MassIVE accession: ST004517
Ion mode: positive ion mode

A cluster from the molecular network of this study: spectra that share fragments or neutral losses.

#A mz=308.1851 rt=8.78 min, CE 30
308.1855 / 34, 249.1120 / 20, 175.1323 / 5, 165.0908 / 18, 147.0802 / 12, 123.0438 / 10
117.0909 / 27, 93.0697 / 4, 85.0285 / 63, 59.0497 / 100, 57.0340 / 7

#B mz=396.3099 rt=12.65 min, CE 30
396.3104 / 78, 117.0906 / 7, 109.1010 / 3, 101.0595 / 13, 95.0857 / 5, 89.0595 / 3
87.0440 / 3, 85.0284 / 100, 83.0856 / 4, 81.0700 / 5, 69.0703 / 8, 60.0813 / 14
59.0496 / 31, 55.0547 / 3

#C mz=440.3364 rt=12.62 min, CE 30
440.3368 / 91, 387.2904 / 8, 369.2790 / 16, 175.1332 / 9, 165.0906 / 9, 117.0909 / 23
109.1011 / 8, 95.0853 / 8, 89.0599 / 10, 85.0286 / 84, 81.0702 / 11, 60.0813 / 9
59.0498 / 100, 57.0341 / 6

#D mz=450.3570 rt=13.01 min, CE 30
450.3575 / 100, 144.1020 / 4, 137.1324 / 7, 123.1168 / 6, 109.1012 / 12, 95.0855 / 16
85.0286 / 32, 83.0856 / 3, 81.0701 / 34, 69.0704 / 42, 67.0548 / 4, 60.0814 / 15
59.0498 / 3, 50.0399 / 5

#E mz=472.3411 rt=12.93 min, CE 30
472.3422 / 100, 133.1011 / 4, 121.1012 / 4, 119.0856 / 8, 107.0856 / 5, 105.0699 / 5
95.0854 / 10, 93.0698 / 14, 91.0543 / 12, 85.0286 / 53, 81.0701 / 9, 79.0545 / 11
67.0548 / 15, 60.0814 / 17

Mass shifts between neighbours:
C vs B: delta m/z 44.0264, +C2H4O
C vs A: delta m/z 132.1513, +C8H20O
E vs B: delta m/z 76.0311, +C6H4
D vs B: delta m/z 54.0470, +C4H6

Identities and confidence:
C: CAR 18:2;O, C25H45NO5, [M+H]+; acylcarnitine by its class-specific fragments.
B: Composition C23H42NO4+; not identified further. Class: Fatty Acyls.
A: Composition C17H26NO4+; not identified further.
E: Composition C29H46NO4+; not identified further. Class: Fatty Acyls.
D: Composition C27H48NO4+; not identified further.
